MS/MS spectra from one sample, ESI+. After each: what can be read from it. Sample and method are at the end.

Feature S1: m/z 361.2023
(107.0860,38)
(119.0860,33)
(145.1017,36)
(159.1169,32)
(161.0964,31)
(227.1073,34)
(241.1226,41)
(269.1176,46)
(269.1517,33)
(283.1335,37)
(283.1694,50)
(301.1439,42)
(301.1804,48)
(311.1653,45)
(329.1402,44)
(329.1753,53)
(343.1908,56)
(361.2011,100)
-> Composition C21H29O5+; not identified further. Confidence 1.00. Observed at 4.9 min.
Peak assignments: 107.0860 C8H11+; 119.0860 C9H11+; 145.1017 C11H13+; 159.1169 C12H15+; 161.0964 C11H13O+; 227.1073 C15H15O2+; 241.1226 C16H17O2+; 283.1335 C18H19O3+ (C3H10O2 lost); 283.1694 C19H23O2+ (C2H6O3 lost); 301.1439 C18H21O4+ (C3H8O lost); 301.1804 C19H25O3+ (C2H4O2 lost); 311.1653 C20H23O3+ (CH6O2 lost); 329.1753 C20H25O4+ (CH4O lost); 343.1908 C21H27O4+ (H2O lost); 361.2011 C21H29O5+ precursor

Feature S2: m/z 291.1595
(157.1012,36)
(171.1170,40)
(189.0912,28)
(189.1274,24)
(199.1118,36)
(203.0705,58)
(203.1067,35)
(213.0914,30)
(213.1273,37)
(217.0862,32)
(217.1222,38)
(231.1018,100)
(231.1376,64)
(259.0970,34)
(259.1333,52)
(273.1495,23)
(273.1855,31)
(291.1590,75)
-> Composition C17H23O4+; not identified further. Confidence 1.00. Observed at 5.1 min.
Peak assignments: 157.1012 C12H13+; 171.1170 C13H15+; 189.0912 C12H13O2+; 189.1274 C13H17O+; 199.1118 C14H15O+ (C3H8O3 lost); 203.0705 C12H11O3+ (C5H12O lost); 203.1067 C13H15O2+ (C4H8O2 lost); 213.0914 C14H13O2+ (C3H10O2 lost); 213.1273 C15H17O+ (C2H6O3 lost); 217.0862 C13H13O3+ (C4H10O lost); 217.1222 C14H17O2+ (C3H6O2 lost); 231.1018 C14H15O3+ (C3H8O lost); 259.1333 C16H19O3+ (CH4O lost); 273.1495 C17H21O3+ (H2O lost); 291.1590 C17H23O4+ precursor

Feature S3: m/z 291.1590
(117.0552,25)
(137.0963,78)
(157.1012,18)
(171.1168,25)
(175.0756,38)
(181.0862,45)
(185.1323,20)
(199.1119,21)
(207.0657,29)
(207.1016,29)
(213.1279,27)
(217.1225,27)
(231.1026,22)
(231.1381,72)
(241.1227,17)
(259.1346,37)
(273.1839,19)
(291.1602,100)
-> Composition C17H23O4+; not identified further. Confidence 1.00. Observed at 5.2 min.
Peak assignments: 117.0552 C5H9O3+; 137.0963 C9H13O+; 157.1012 C12H13+; 171.1168 C13H15+; 175.0756 C11H11O2+; 181.0862 C10H13O3+; 185.1323 C14H17+; 199.1119 C14H15O+ (C3H8O3 lost); 207.0657 C11H11O4+ (C6H12 lost); 207.1016 C12H15O3+ (C5H8O lost); 213.1279 C15H17O+ (C2H6O3 lost); 217.1225 C14H17O2+ (C3H6O2 lost); 231.1026 C14H15O3+ (C3H8O lost); 231.1381 C15H19O2+ (C2H4O2 lost); 241.1227 C16H17O2+ (CH6O2 lost); 259.1346 C16H19O3+ (CH4O lost); 291.1602 C17H23O4+ precursor

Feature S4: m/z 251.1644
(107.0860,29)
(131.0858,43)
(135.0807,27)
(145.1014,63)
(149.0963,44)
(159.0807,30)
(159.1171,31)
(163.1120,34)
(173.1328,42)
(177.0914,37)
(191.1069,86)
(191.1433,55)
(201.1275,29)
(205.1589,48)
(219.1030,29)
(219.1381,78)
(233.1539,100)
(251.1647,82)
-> Level 3: related to the [M+H]+ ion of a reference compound, CC(C(=O)O)=C1CCC2(C)CCC(=O)C(C)C2C1=O, with +H2 -O (-13.9793 Da). That gives C15H22O3 ([M+H]+). Most simply a carbonyl reduced to CH2, position undetermined. The link is tentative. Observed at 5.1 min.
Peak assignments: 107.0860 C8H11+; 131.0858 C10H11+; 135.0807 C9H11O+; 145.1014 C11H13+; 149.0963 C10H13O+; 159.1171 C12H15+ (C3H8O3 lost); 163.1120 C11H15O+ (C4H8O2 lost); 173.1328 C13H17+ (C2H6O3 lost); 177.0914 C11H13O2+ (C4H10O lost); 191.1069 C12H15O2+ (C3H8O lost); 191.1433 C13H19O+ (C2H4O2 lost); 201.1275 C14H17O+ (CH6O2 lost); 205.1589 C14H21O+ (CH2O2 lost); 219.1381 C14H19O2+ (CH4O lost); 233.1539 C15H21O2+ (H2O lost); 251.1647 C15H23O3+ precursor

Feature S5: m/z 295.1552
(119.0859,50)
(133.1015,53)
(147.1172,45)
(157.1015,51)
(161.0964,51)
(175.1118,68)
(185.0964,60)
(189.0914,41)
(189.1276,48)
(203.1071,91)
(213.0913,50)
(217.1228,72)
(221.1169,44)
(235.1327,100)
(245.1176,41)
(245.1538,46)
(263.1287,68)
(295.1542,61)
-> Composition C16H23O5+; not identified further. Confidence 1.00. Observed at 5.0 min.
Peak assignments: 119.0859 C9H11+; 133.1015 C10H13+; 147.1172 C11H15+; 157.1015 C12H13+; 161.0964 C11H13O+; 175.1118 C12H15O+; 185.0964 C13H13O+; 189.0914 C12H13O2+; 189.1276 C13H17O+; 203.1071 C13H15O2+ (C3H8O3 lost); 213.0913 C14H13O2+ (C2H10O3 lost); 217.1228 C14H17O2+ (C2H6O3 lost); 235.1327 C14H19O3+ (C2H4O2 lost); 245.1176 C15H17O3+ (CH6O2 lost); 263.1287 C15H19O4+ (CH4O lost); 295.1542 C16H23O5+ precursor

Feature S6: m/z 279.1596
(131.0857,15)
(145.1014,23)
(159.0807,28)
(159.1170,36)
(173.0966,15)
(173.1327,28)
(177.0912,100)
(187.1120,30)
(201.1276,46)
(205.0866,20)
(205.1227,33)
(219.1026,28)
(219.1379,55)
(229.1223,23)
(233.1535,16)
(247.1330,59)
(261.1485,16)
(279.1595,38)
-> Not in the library, but it fragments like Eremofortin A (CC(=O)OC1C2OC2C2=CC(=O)C3(CC2(C)C1C)OC3(C)C) offset by -27.9949 = -CO. That gives C16H22O4 ([M+H]+). The formula is firmer than the structure. Observed at 5.1 min.
Peak assignments: 131.0857 C10H11+; 145.1014 C11H13+; 159.0807 C11H11O+; 159.1170 C12H15+; 173.0966 C12H13O+; 173.1327 C13H17+; 177.0912 C11H13O2+; 187.1120 C13H15O+ (C3H8O3 lost); 201.1276 C14H17O+ (C2H6O3 lost); 205.1227 C13H17O2+ (C3H6O2 lost); 219.1379 C14H19O2+ (C2H4O2 lost); 229.1223 C15H17O2+ (CH6O2 lost); 247.1330 C15H19O3+ (CH4O lost); 279.1595 C16H23O4+ precursor

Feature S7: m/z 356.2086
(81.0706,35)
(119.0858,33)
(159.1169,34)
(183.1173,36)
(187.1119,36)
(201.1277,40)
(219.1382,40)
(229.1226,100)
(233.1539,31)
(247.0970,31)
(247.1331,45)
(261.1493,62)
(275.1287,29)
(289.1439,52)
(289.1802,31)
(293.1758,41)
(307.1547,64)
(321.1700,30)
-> Ion C18H30NO6+, likely [M+NH4]+ of C18H26O6; structure open. Confidence 0.97. Observed at 5.1 min.
Peak assignments: 81.0706 C6H9+; 119.0858 C9H11+; 159.1169 C12H15+; 183.1173 C14H15+; 187.1119 C13H15O+; 219.1382 C14H19O2+; 229.1226 C15H17O2+; 233.1539 C15H21O2+; 247.1331 C15H19O3+; 261.1493 C16H21O3+ (C2H9NO3 lost); 275.1287 C16H19O4+ (C2H11NO2 lost); 289.1439 C17H21O4+ (CH9NO2 lost); 293.1758 C17H25O4+ (CH5NO2 lost); 307.1547 C17H23O5+ (CH7NO lost); 321.1700 C18H25O5+ (H2O + NH3 lost)

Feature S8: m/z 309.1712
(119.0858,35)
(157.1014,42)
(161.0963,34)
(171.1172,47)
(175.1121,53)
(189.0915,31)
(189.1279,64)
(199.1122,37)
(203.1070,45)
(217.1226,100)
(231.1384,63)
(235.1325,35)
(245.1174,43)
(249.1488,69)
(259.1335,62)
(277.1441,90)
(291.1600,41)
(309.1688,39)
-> Composition C17H25O5+; not identified further. Confidence 1.00. Observed at 5.1 min.
Peak assignments: 119.0858 C9H11+; 157.1014 C12H13+; 161.0963 C11H13O+; 171.1172 C13H15+; 175.1121 C12H15O+; 189.0915 C12H13O2+; 189.1279 C13H17O+; 199.1122 C14H15O+; 203.1070 C13H15O2+; 217.1226 C14H17O2+ (C3H8O3 lost); 231.1384 C15H19O2+ (C2H6O3 lost); 245.1174 C15H17O3+ (C2H8O2 lost); 249.1488 C15H21O3+ (C2H4O2 lost); 259.1335 C16H19O3+ (CH6O2 lost); 277.1441 C16H21O4+ (CH4O lost); 291.1600 C17H23O4+ (H2O lost); 309.1688 C17H25O5+ precursor

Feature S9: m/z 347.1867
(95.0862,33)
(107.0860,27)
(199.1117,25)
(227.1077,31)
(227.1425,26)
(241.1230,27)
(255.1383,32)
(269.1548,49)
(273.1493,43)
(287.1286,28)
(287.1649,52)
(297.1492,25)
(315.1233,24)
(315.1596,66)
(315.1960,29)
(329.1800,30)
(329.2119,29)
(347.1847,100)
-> Composition C20H27O5+; not identified further. Possibly formed in the source. Confidence 1.00. Observed at 5.1 min.
Peak assignments: 95.0862 C7H11+; 107.0860 C8H11+; 199.1117 C14H15O+; 227.1077 C15H15O2+; 241.1230 C16H17O2+; 255.1383 C17H19O2+ (C3H8O3 lost); 269.1548 C18H21O2+ (C2H6O3 lost); 273.1493 C17H21O3+ (C3H6O2 lost); 287.1286 C17H19O4+ (C3H8O lost); 287.1649 C18H23O3+ (C2H4O2 lost); 297.1492 C19H21O3+ (CH6O2 lost); 315.1596 C19H23O4+ (CH4O lost); 347.1847 C20H27O5+ precursor

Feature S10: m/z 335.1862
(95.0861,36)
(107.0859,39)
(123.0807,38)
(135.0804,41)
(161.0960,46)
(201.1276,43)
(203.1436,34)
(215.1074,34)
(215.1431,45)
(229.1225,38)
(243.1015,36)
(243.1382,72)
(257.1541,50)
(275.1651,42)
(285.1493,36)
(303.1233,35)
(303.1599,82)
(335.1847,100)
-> Composition C19H27O5+; not identified further. Confidence 1.00. Observed at 5.1 min.
Peak assignments: 95.0861 C7H11+; 107.0859 C8H11+; 123.0807 C8H11O+; 135.0804 C9H11O+; 161.0960 C11H13O+; 201.1276 C14H17O+; 203.1436 C14H19O+; 215.1074 C14H15O2+; 215.1431 C15H19O+; 229.1225 C15H17O2+; 243.1382 C16H19O2+ (C3H8O3 lost); 257.1541 C17H21O2+ (C2H6O3 lost); 275.1651 C17H23O3+ (C2H4O2 lost); 285.1493 C18H21O3+ (CH6O2 lost); 303.1599 C18H23O4+ (CH4O lost); 335.1847 C19H27O5+ precursor

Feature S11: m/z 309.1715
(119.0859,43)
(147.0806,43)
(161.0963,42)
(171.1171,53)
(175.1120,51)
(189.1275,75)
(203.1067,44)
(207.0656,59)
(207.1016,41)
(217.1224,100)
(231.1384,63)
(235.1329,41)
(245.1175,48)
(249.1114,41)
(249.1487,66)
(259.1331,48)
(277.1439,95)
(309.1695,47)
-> Composition C17H25O5+; not identified further. Confidence 1.00. Observed at 5.1 min.
Peak assignments: 119.0859 C9H11+; 147.0806 C10H11O+; 161.0963 C11H13O+; 171.1171 C13H15+; 175.1120 C12H15O+; 189.1275 C13H17O+; 203.1067 C13H15O2+; 207.0656 C11H11O4+; 207.1016 C12H15O3+; 217.1224 C14H17O2+ (C3H8O3 lost); 231.1384 C15H19O2+ (C2H6O3 lost); 235.1329 C14H19O3+ (C3H6O2 lost); 245.1175 C15H17O3+ (C2H8O2 lost); 249.1487 C15H21O3+ (C2H4O2 lost); 259.1331 C16H19O3+ (CH6O2 lost); 277.1439 C16H21O4+ (CH4O lost); 309.1695 C17H25O5+ precursor

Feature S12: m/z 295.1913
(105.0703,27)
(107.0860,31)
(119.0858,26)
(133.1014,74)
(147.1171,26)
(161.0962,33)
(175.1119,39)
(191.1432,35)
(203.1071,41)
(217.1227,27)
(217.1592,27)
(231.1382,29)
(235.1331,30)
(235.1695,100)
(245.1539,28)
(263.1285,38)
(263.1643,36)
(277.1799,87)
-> Composition C17H27O4+; not identified further. Confidence 1.00. Observed at 5.2 min.
Peak assignments: 105.0703 C8H9+; 107.0860 C8H11+; 119.0858 C9H11+; 133.1014 C10H13+; 147.1171 C11H15+; 161.0962 C11H13O+; 175.1119 C12H15O+; 191.1432 C13H19O+; 217.1227 C14H17O2+ (C3H10O2 lost); 217.1592 C15H21O+ (C2H6O3 lost); 231.1382 C15H19O2+ (C2H8O2 lost); 235.1331 C14H19O3+ (C3H8O lost); 235.1695 C15H23O2+ (C2H4O2 lost); 245.1539 C16H21O2+ (CH6O2 lost); 263.1643 C16H23O3+ (CH4O lost); 277.1799 C17H25O3+ (H2O lost)

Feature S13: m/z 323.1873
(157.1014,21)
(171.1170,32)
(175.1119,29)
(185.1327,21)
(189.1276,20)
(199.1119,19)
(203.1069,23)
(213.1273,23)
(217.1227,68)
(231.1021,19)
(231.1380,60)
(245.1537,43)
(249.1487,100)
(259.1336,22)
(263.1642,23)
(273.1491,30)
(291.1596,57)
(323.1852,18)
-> Composition C18H27O5+; not identified further. Confidence 1.00. Observed at 5.2 min.
Peak assignments: 157.1014 C12H13+; 171.1170 C13H15+; 175.1119 C12H15O+; 185.1327 C14H17+; 189.1276 C13H17O+; 203.1069 C13H15O2+; 213.1273 C15H17O+; 217.1227 C14H17O2+; 231.1380 C15H19O2+ (C3H8O3 lost); 245.1537 C16H21O2+ (C2H6O3 lost); 249.1487 C15H21O3+ (C3H6O2 lost); 259.1336 C16H19O3+ (C2H8O2 lost); 263.1642 C16H23O3+ (C2H4O2 lost); 273.1491 C17H21O3+ (CH6O2 lost); 291.1596 C17H23O4+ (CH4O lost); 323.1852 C18H27O5+ precursor

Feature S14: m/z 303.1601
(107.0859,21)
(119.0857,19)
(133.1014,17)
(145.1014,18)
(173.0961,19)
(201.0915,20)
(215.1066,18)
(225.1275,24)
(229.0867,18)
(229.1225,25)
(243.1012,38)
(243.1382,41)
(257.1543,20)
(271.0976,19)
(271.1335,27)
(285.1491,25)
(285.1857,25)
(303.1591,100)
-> Composition C18H23O4+; not identified further. Confidence 0.99. Observed at 4.9 min.
Peak assignments: 107.0859 C8H11+; 119.0857 C9H11+; 133.1014 C10H13+; 145.1014 C11H13+; 173.0961 C12H13O+; 201.0915 C13H13O2+; 215.1066 C14H15O2+ (C4H8O2 lost); 225.1275 C16H17O+ (C2H6O3 lost); 229.0867 C14H13O3+ (C4H10O lost); 229.1225 C15H17O2+ (C3H6O2 lost); 243.1382 C16H19O2+ (C2H4O2 lost); 257.1543 C17H21O2+ (CH2O2 lost); 271.1335 C17H19O3+ (CH4O lost); 285.1491 C18H21O3+ (H2O lost); 303.1591 C18H23O4+ precursor

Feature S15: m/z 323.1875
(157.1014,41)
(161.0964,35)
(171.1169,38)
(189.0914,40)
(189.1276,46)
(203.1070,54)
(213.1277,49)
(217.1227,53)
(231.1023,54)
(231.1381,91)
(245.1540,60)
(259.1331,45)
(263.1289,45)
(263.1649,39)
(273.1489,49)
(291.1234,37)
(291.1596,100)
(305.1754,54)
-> Composition C18H27O5+; not identified further. Confidence 1.00. Observed at 5.0 min.
Peak assignments: 157.1014 C12H13+; 161.0964 C11H13O+; 171.1169 C13H15+; 189.0914 C12H13O2+; 189.1276 C13H17O+; 203.1070 C13H15O2+; 213.1277 C15H17O+; 217.1227 C14H17O2+; 231.1381 C15H19O2+ (C3H8O3 lost); 245.1540 C16H21O2+ (C2H6O3 lost); 259.1331 C16H19O3+ (C2H8O2 lost); 263.1289 C15H19O4+ (C3H8O lost); 263.1649 C16H23O3+ (C2H4O2 lost); 273.1489 C17H21O3+ (CH6O2 lost); 291.1596 C17H23O4+ (CH4O lost); 305.1754 C18H25O4+ (H2O lost)

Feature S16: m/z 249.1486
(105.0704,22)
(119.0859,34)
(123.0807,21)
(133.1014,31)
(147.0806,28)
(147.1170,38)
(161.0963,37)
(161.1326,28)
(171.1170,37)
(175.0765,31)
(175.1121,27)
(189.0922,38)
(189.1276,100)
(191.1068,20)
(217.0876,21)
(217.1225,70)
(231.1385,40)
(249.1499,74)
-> Composition C15H21O3+; not identified further. Confidence 1.00. Observed at 5.1 min.
Peak assignments: 105.0704 C8H9+; 119.0859 C9H11+; 123.0807 C8H11O+; 133.1014 C10H13+; 147.0806 C10H11O+; 147.1170 C11H15+; 161.0963 C11H13O+ (C4H8O2 lost); 161.1326 C12H17+ (C3H4O3 lost); 171.1170 C13H15+ (C2H6O3 lost); 175.0765 C11H11O2+ (C4H10O lost); 175.1121 C12H15O+ (C3H6O2 lost); 189.0922 C12H13O2+ (C3H8O lost); 189.1276 C13H17O+ (C2H4O2 lost); 191.1068 C12H15O2+ (C3H6O lost); 217.1225 C14H17O2+ (CH4O lost); 231.1385 C15H19O2+ (H2O lost); 249.1499 C15H21O3+ precursor

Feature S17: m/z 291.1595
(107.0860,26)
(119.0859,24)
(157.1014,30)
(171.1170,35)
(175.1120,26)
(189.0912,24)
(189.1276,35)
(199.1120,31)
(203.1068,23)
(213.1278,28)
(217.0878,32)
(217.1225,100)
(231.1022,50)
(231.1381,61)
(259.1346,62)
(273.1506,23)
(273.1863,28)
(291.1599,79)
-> Composition C17H23O4+; not identified further. Confidence 1.00. Observed at 5.0 min.
Peak assignments: 107.0860 C8H11+; 119.0859 C9H11+; 157.1014 C12H13+; 171.1170 C13H15+; 175.1120 C12H15O+; 189.0912 C12H13O2+; 189.1276 C13H17O+; 199.1120 C14H15O+ (C3H8O3 lost); 203.1068 C13H15O2+ (C4H8O2 lost); 213.1278 C15H17O+ (C2H6O3 lost); 217.0878 C13H13O3+ (C4H10O lost); 217.1225 C14H17O2+ (C3H6O2 lost); 231.1022 C14H15O3+ (C3H8O lost); 231.1381 C15H19O2+ (C2H4O2 lost); 259.1346 C16H19O3+ (CH4O lost); 273.1506 C17H21O3+ (H2O lost); 291.1599 C17H23O4+ precursor

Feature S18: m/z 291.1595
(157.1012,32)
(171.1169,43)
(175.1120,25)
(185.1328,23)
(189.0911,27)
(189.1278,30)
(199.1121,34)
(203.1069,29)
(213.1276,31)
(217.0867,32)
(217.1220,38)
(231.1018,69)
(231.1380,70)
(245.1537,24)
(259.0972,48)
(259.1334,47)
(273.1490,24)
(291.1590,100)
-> Composition C17H23O4+; not identified further. Confidence 1.00. Observed at 4.9 min.
Peak assignments: 157.1012 C12H13+; 171.1169 C13H15+; 175.1120 C12H15O+; 185.1328 C14H17+; 189.0911 C12H13O2+; 189.1278 C13H17O+; 199.1121 C14H15O+ (C3H8O3 lost); 203.1069 C13H15O2+ (C4H8O2 lost); 213.1276 C15H17O+ (C2H6O3 lost); 217.0867 C13H13O3+ (C4H10O lost); 231.1018 C14H15O3+ (C3H8O lost); 231.1380 C15H19O2+ (C2H4O2 lost); 245.1537 C16H21O2+ (CH2O2 lost); 259.1334 C16H19O3+ (CH4O lost); 273.1490 C17H21O3+ (H2O lost); 291.1590 C17H23O4+ precursor

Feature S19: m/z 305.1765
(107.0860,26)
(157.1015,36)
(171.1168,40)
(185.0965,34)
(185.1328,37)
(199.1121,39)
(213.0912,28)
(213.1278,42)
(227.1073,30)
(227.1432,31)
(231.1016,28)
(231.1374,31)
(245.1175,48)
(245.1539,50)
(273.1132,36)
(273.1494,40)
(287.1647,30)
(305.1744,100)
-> Composition C18H25O4+; not identified further. Confidence 1.00. Observed at 5.2 min.
Peak assignments: 107.0860 C8H11+; 157.1015 C12H13+; 171.1168 C13H15+; 185.0965 C13H13O+; 185.1328 C14H17+; 199.1121 C14H15O+; 213.1278 C15H17O+ (C3H8O3 lost); 227.1073 C15H15O2+ (C3H10O2 lost); 227.1432 C16H19O+ (C2H6O3 lost); 231.1016 C14H15O3+ (C4H10O lost); 245.1175 C15H17O3+ (C3H8O lost); 245.1539 C16H21O2+ (C2H4O2 lost); 273.1494 C17H21O3+ (CH4O lost); 287.1647 C18H23O3+ (H2O lost); 305.1744 C18H25O4+ precursor

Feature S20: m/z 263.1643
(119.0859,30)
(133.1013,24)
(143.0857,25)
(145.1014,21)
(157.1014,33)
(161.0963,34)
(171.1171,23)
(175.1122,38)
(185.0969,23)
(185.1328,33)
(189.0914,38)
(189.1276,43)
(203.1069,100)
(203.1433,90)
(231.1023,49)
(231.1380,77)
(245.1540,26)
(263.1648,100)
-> Composition C16H23O3+; not identified further. Confidence 1.00. Observed at 5.1 min.
Peak assignments: 119.0859 C9H11+; 133.1013 C10H13+; 143.0857 C11H11+; 145.1014 C11H13+; 157.1014 C12H13+; 161.0963 C11H13O+; 171.1171 C13H15+ (C3H8O3 lost); 175.1122 C12H15O+ (C4H8O2 lost); 185.0969 C13H13O+ (C3H10O2 lost); 185.1328 C14H17+ (C2H6O3 lost); 189.0914 C12H13O2+ (C4H10O lost); 189.1276 C13H17O+ (C3H6O2 lost); 203.1069 C13H15O2+ (C3H8O lost); 203.1433 C14H19O+ (C2H4O2 lost); 231.1380 C15H19O2+ (CH4O lost); 245.1540 C16H21O2+ (H2O lost); 263.1648 C16H23O3+ precursor

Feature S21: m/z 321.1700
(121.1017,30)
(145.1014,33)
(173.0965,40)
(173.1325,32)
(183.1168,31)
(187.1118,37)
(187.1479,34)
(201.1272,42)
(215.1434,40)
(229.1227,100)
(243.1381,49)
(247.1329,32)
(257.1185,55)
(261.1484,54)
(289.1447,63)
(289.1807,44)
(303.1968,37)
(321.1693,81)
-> Composition C18H25O5+; not identified further. Confidence 0.98. Observed at 5.2 min.
Peak assignments: 121.1017 C9H13+; 145.1014 C11H13+; 173.0965 C12H13O+; 173.1325 C13H17+; 183.1168 C14H15+; 187.1118 C13H15O+; 201.1272 C14H17O+; 215.1434 C15H19O+; 229.1227 C15H17O2+ (C3H8O3 lost); 243.1381 C16H19O2+ (C2H6O3 lost); 247.1329 C15H19O3+ (C3H6O2 lost); 257.1185 C16H17O3+ (C2H8O2 lost); 261.1484 C16H21O3+ (C2H4O2 lost); 289.1447 C17H21O4+ (CH4O lost); 321.1693 C18H25O5+ precursor

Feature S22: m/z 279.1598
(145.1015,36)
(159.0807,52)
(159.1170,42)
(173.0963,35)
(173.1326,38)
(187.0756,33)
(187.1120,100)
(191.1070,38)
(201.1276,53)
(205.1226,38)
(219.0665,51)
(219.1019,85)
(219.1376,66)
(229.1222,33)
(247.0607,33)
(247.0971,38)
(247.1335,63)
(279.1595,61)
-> Composition C16H23O4+; not identified further. Confidence 1.00. Observed at 4.9 min.
Peak assignments: 145.1015 C11H13+; 159.0807 C11H11O+; 159.1170 C12H15+; 173.0963 C12H13O+; 173.1326 C13H17+; 187.1120 C13H15O+ (C3H8O3 lost); 191.1070 C12H15O2+ (C4H8O2 lost); 201.1276 C14H17O+ (C2H6O3 lost); 205.1226 C13H17O2+ (C3H6O2 lost); 219.1019 C13H15O3+ (C3H8O lost); 229.1222 C15H17O2+ (CH6O2 lost); 247.1335 C15H19O3+ (CH4O lost); 279.1595 C16H23O4+ precursor

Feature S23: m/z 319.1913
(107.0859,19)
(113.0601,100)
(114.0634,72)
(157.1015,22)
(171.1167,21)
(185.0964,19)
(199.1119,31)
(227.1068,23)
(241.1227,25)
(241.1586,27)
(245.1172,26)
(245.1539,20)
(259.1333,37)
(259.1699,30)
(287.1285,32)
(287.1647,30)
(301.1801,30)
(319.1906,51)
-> Composition C19H27O4+; not identified further. Possibly formed in the source. Confidence 1.00. Observed at 5.1 min.
Peak assignments: 107.0859 C8H11+; 113.0601 C6H9O2+; 157.1015 C12H13+; 171.1167 C13H15+; 185.0964 C13H13O+; 199.1119 C14H15O+; 241.1227 C16H17O2+ (C3H10O2 lost); 241.1586 C17H21O+ (C2H6O3 lost); 245.1172 C15H17O3+ (C4H10O lost); 245.1539 C16H21O2+ (C3H6O2 lost); 259.1333 C16H19O3+ (C3H8O lost); 259.1699 C17H23O2+ (C2H4O2 lost); 287.1647 C18H23O3+ (CH4O lost); 301.1801 C19H25O3+ (H2O lost); 319.1906 C19H27O4+ precursor

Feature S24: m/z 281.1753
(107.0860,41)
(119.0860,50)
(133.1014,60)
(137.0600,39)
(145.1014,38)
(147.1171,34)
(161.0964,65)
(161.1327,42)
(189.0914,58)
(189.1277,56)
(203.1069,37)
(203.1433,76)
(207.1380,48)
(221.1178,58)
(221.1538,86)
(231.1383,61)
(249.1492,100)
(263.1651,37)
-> Composition C16H25O4+; not identified further. Confidence 1.00. Observed at 5.1 min.
Peak assignments: 107.0860 C8H11+; 119.0860 C9H11+; 133.1014 C10H13+; 137.0600 C8H9O2+; 145.1014 C11H13+; 147.1171 C11H15+; 161.0964 C11H13O+; 161.1327 C12H17+; 189.1277 C13H17O+ (C3H8O3 lost); 203.1069 C13H15O2+ (C3H10O2 lost); 203.1433 C14H19O+ (C2H6O3 lost); 207.1380 C13H19O2+ (C3H6O2 lost); 221.1178 C13H17O3+ (C3H8O lost); 221.1538 C14H21O2+ (C2H4O2 lost); 231.1383 C15H19O2+ (CH6O2 lost); 249.1492 C15H21O3+ (CH4O lost); 263.1651 C16H23O3+ (H2O lost)

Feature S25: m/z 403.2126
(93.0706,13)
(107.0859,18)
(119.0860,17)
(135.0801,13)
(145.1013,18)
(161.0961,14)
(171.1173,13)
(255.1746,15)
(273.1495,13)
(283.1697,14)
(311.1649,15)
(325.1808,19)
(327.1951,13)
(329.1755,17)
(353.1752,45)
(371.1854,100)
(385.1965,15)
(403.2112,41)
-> Composition C23H31O6+; not identified further. Confidence 1.00. Observed at 5.1 min.
Peak assignments: 93.0706 C7H9+; 107.0859 C8H11+; 119.0860 C9H11+; 145.1013 C11H13+; 161.0961 C11H13O+; 171.1173 C13H15+; 255.1746 C18H23O+; 273.1495 C17H21O3+; 283.1697 C19H23O2+; 311.1649 C20H23O3+ (C3H8O3 lost); 325.1808 C21H25O3+ (C2H6O3 lost); 329.1755 C20H25O4+ (C3H6O2 lost); 353.1752 C22H25O4+ (CH6O2 lost); 371.1854 C22H27O5+ (CH4O lost); 403.2112 C23H31O6+ precursor

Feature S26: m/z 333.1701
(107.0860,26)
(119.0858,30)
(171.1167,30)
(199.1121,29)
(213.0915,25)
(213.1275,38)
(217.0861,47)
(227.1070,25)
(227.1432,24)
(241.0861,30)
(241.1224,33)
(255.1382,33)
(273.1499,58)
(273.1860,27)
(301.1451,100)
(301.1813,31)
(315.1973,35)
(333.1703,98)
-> Composition C19H25O5+; not identified further. Confidence 1.00. Observed at 5.0 min.
Peak assignments: 107.0860 C8H11+; 119.0858 C9H11+; 171.1167 C13H15+; 199.1121 C14H15O+; 213.0915 C14H13O2+; 213.1275 C15H17O+; 217.0861 C13H13O3+; 227.1070 C15H15O2+; 227.1432 C16H19O+; 241.1224 C16H17O2+ (C3H8O3 lost); 255.1382 C17H19O2+ (C2H6O3 lost); 273.1499 C17H21O3+ (C2H4O2 lost); 301.1451 C18H21O4+ (CH4O lost); 333.1703 C19H25O5+ precursor

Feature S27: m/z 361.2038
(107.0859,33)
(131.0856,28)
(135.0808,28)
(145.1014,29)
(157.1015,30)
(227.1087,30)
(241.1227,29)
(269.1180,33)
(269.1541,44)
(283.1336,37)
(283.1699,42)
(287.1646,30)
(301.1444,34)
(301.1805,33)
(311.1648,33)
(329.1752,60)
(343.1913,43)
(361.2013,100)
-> Composition C21H29O5+; not identified further. Confidence 1.00. Observed at 5.0 min.
Peak assignments: 107.0859 C8H11+; 131.0856 C10H11+; 135.0808 C9H11O+; 145.1014 C11H13+; 157.1015 C12H13+; 227.1087 C15H15O2+; 241.1227 C16H17O2+; 269.1541 C18H21O2+ (C3H8O3 lost); 283.1336 C18H19O3+ (C3H10O2 lost); 283.1699 C19H23O2+ (C2H6O3 lost); 287.1646 C18H23O3+ (C3H6O2 lost); 301.1444 C18H21O4+ (C3H8O lost); 301.1805 C19H25O3+ (C2H4O2 lost); 311.1648 C20H23O3+ (CH6O2 lost); 329.1752 C20H25O4+ (CH4O lost); 343.1913 C21H27O4+ (H2O lost); 361.2013 C21H29O5+ precursor

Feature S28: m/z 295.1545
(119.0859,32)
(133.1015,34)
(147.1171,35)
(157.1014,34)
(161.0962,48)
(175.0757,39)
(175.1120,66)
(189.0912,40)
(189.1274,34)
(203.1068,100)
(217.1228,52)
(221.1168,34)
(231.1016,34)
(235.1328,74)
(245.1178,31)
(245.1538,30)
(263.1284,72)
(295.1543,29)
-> Composition C16H23O5+; not identified further. Confidence 1.00. Observed at 5.0 min.
Peak assignments: 119.0859 C9H11+; 133.1015 C10H13+; 147.1171 C11H15+; 157.1014 C12H13+; 161.0962 C11H13O+; 175.0757 C11H11O2+; 175.1120 C12H15O+; 189.0912 C12H13O2+; 189.1274 C13H17O+; 203.1068 C13H15O2+ (C3H8O3 lost); 217.1228 C14H17O2+ (C2H6O3 lost); 231.1016 C14H15O3+ (C2H8O2 lost); 235.1328 C14H19O3+ (C2H4O2 lost); 245.1178 C15H17O3+ (CH6O2 lost); 263.1284 C15H19O4+ (CH4O lost); 295.1543 C16H23O5+ precursor

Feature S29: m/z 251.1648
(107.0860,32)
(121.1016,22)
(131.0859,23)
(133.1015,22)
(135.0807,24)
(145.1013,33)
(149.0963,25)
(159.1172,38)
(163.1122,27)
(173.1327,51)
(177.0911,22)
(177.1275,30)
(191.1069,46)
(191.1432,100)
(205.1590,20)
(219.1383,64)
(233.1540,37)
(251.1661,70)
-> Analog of Methyl jasmonate (CCC=CCC1C(=O)CCC1CC(=O)OC); mass difference +26.0157, +C2H2. That gives C15H22O3 ([M+H]+). Likely change: C2H2 more (two carbons and a double bond). The link is tentative. Observed at 5.2 min.
Peak assignments: 107.0860 C8H11+; 121.1016 C9H13+; 131.0859 C10H11+; 133.1015 C10H13+; 135.0807 C9H11O+; 145.1013 C11H13+; 149.0963 C10H13O+; 159.1172 C12H15+ (C3H8O3 lost); 173.1327 C13H17+ (C2H6O3 lost); 177.0911 C11H13O2+ (C4H10O lost); 177.1275 C12H17O+ (C3H6O2 lost); 191.1069 C12H15O2+ (C3H8O lost); 191.1432 C13H19O+ (C2H4O2 lost); 219.1383 C14H19O2+ (CH4O lost); 233.1540 C15H21O2+ (H2O lost); 251.1661 C15H23O3+ precursor

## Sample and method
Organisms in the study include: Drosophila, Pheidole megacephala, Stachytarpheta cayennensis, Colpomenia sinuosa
Mass spectrometer: Q Exactive
Method: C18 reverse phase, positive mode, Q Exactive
Material: seawater dissolved organic matter
Extract: methanol (100%)
Latitude and longitude as deposited: 21.64 N, 158.06 W
Project: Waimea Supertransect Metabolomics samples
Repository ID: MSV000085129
